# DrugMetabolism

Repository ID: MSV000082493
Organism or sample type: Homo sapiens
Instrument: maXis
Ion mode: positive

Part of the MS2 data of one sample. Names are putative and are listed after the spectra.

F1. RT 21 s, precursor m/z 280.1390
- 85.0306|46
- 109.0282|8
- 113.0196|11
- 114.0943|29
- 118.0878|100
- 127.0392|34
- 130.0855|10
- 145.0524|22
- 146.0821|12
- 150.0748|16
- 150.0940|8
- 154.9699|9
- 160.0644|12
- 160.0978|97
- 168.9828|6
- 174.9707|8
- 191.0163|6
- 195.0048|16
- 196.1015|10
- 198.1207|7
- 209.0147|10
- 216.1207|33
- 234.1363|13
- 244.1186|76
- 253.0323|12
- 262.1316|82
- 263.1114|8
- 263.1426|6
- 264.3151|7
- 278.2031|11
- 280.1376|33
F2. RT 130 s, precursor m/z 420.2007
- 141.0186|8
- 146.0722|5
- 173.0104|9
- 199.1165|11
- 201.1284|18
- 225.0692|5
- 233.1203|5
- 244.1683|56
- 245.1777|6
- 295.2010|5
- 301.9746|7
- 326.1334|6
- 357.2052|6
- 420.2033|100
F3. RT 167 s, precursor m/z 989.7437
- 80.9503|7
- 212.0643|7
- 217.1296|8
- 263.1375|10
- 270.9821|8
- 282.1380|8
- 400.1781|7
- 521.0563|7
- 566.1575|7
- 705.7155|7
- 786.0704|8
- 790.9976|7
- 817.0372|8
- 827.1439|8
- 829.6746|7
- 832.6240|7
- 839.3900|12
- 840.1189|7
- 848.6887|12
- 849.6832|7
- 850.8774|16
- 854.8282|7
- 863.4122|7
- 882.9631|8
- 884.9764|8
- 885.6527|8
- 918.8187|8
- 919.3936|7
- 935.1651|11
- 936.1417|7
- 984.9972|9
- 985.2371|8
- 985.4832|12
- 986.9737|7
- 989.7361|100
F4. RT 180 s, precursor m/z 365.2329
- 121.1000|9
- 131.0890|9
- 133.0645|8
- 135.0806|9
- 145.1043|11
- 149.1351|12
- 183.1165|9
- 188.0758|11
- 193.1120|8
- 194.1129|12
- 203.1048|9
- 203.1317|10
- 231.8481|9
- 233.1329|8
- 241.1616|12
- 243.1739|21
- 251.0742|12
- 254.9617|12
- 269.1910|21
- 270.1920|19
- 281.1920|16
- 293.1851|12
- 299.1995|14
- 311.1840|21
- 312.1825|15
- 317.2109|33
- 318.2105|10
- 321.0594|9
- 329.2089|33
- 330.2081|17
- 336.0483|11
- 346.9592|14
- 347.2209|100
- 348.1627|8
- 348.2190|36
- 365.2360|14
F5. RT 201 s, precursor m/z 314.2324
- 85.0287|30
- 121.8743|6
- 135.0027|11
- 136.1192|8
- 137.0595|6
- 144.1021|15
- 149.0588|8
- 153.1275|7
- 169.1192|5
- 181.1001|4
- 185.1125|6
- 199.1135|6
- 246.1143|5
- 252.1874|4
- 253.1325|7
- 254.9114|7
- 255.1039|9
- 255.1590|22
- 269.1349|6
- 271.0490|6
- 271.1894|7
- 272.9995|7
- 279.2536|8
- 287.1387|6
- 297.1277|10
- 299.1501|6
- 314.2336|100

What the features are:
F1 (280.1390): C11H22NO7+; most likely C11H21NO7 as [M+H]+. No structure assigned. Class: Carboxylic acids and derivatives.
Structure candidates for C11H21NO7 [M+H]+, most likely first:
- CC(C)C(NC(C=O)C(O)C(O)C(O)CO)C(=O)O: 0.18
- CC(C)C(NC1OC(CO)C(O)C(O)C1O)C(=O)O: 0.17
- N-(1-deoxy-fructopyranos-1-yl)-valine betaine, CC(C)C(NCC1(O)OCC(O)C(O)C1O)C(=O)O: 0.04
- N-(1-Deoxy-1-fructosyl)valine, CC(C)C(NCC1(O)OC(CO)C(O)C1O)C(=O)O: 0.03
- not listed: 0.58
Peak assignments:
- 280.1376 C11H22NO7+ precursor
- 262.1316 C11H20NO6+ (loss of H2O)
- 244.1186 C11H18NO5+ (loss of 2 H2O)
- 234.1363 C10H20NO5+ (loss of CH2O2)
- 160.0978 C7H14NO3+
- 150.0940 C9H12NO+
- 146.0821 C6H12NO3+
- 130.0855 C6H12NO2+
- 127.0392 C6H7O3+
- 118.0878 C5H12NO2+
- 109.0282 C6H5O2+
- 85.0306 C4H5O2+
F2 (420.2007): Ion formula C22H30NO7+; adduct and structure open.
Peak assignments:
- 420.2033 C22H30NO7+ precursor
- 245.1777 C13H25O4+
- 233.1203 C14H17O3+
- 201.1284 C14H17O+
- 173.0104 C6H5O6+
- 141.0186 C6H5O4+
F3 (989.7437): Unassigned.
F4 (365.2329): Ion formula C21H33O5+; adduct and structure open.
Structure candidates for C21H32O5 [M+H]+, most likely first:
- Tetrahydrocortisone, CC12CCC(O)CC1CCC1C2C(=O)CC2(C)C1CCC2(O)C(=O)CO: 0.26
- CC12CCC(=O)CC1CCC1C2C(=O)CC2(C)C1CCC2(O)C(O)CO: 0.04
- not listed: 0.70
Peak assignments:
- 365.2360 C21H33O5+ precursor
- 347.2209 C21H31O4+ (loss of H2O)
- 317.2109 C20H29O3+ (loss of CH4O2)
- 311.1840 C17H27O5+ (loss of C4H6)
- 299.1995 C20H27O2+ (loss of CH6O3)
- 281.1920 C20H25O+ (loss of CH8O4)
- 269.1910 C19H25O+ (loss of C2H8O4)
- 243.1739 C17H23O+
- 233.1329 C18H17+
- 183.1165 C14H15+
- 149.1351 C11H17+
- 135.0806 C9H11O+
- 133.0645 C9H9O+
F5 (314.2324): Lipid: CAR 10:1 (C17H31NO4, [M+H]+).
Peak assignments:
- 314.2336 C17H32NO4+ precursor
- 271.1894 C15H27O4+ (loss of C2H5N)
- 255.1590 C14H23O4+ (loss of C3H9N)
- 153.1275 C10H17O+
- 144.1021 C7H14NO2+
- 137.0595 C8H9O2+
- 85.0287 C4H5O2+
